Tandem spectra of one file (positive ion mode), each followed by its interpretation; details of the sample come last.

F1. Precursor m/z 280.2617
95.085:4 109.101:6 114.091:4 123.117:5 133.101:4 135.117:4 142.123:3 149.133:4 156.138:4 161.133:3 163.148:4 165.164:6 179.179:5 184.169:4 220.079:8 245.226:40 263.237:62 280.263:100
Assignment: Composition C18H34NO+; not identified further. Confidence 1.00. RT = 8.1 min.
Peaks: m/z 280.263 precursor; m/z 263.237 C18H31O+; m/z 245.226 C18H29+; m/z 184.169 C11H22NO+; m/z 179.179 C13H23+; m/z 165.164 C12H21+; m/z 163.148 C12H19+; m/z 156.138 C9H18NO+; m/z 149.133 C11H17+; m/z 142.123 C8H16NO+; m/z 135.117 C10H15+; m/z 133.101 C10H13+; m/z 123.117 C9H15+; m/z 114.091 C6H12NO+; m/z 109.101 C8H13+; m/z 95.085 C7H11+

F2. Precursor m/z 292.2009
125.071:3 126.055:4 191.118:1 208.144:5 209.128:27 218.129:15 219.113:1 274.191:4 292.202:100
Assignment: C16H26N3O2+; most likely C16H25N3O2 as [M+H]+. No structure assigned. Likely class: Organonitrogen compounds. Confidence 0.98. RT = 8.3 min.
Peaks: m/z 292.202 precursor; m/z 274.191 C16H24N3O+; m/z 218.129 C12H16N3O+; m/z 209.128 C11H17N2O2+; m/z 208.144 C11H18N3O+; m/z 191.118 C11H15N2O+; m/z 126.055 C6H8NO2+; m/z 125.071 C6H9N2O+

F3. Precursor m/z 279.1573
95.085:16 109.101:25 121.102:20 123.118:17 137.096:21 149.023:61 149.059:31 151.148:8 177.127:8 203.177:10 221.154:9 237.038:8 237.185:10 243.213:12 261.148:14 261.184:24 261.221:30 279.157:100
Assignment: Composition C16H23O4+; not identified further. Likely class: Benzene and substituted derivatives. Confidence 0.92. RT = 8.2 min.
Peaks: m/z 279.157 precursor; m/z 261.148 C16H21O3+; m/z 221.154 C14H21O2+; m/z 177.127 C12H17O+; m/z 151.148 C11H19+; m/z 149.059 C9H9O2+; m/z 149.023 C8H5O3+; m/z 137.096 C9H13O+; m/z 123.118 C9H15+; m/z 121.102 C9H13+; m/z 109.101 C8H13+; m/z 95.085 C7H11+

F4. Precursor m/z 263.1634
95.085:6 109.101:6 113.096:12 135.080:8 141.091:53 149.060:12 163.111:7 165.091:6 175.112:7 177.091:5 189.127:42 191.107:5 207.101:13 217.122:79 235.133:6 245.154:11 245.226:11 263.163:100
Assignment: C16H23O3+; most likely C16H22O3 as [M+H]+. No structure assigned. Confidence 0.89. RT = 9.1 min.
Peaks: m/z 263.163 precursor; m/z 245.154 C16H21O2+; m/z 235.133 C14H19O3+; m/z 217.122 C14H17O2+; m/z 207.101 C12H15O3+; m/z 191.107 C12H15O2+; m/z 189.127 C13H17O+; m/z 177.091 C11H13O2+; m/z 175.112 C12H15O+; m/z 165.091 C10H13O2+; m/z 163.111 C11H15O+; m/z 149.060 C9H9O2+; m/z 141.091 C8H13O2+; m/z 135.080 C9H11O+; m/z 113.096 C7H13O+; m/z 109.101 C8H13+; m/z 95.085 C7H11+

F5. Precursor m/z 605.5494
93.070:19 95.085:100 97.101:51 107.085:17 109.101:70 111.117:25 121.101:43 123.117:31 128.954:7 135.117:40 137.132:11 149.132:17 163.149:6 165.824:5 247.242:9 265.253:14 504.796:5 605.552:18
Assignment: C39H73O4+; most likely C39H74O5 as [M+H-H2O]+. No structure assigned. Likely class: Glycerolipids. Confidence 0.92. RT = 9.1 min.
Peaks: m/z 605.552 precursor; m/z 265.253 C18H33O+; m/z 247.242 C18H31+; m/z 163.149 C12H19+; m/z 149.132 C11H17+; m/z 137.132 C10H17+; m/z 135.117 C10H15+; m/z 123.117 C9H15+; m/z 121.101 C9H13+; m/z 111.117 C8H15+; m/z 109.101 C8H13+; m/z 107.085 C8H11+; m/z 97.101 C7H13+; m/z 95.085 C7H11+; m/z 93.070 C7H9+

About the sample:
Source: Homo sapiens
Acquired on: LTQ Orbitrap Velos
Study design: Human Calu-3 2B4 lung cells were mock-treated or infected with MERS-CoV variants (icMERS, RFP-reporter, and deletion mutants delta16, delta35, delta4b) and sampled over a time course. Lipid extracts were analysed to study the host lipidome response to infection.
Method: lipidomics, positive mode
Material: Calu-3 2B4 cells
Treatment: MERS-CoV expressing RFP infection
Time: 0 hours
Title: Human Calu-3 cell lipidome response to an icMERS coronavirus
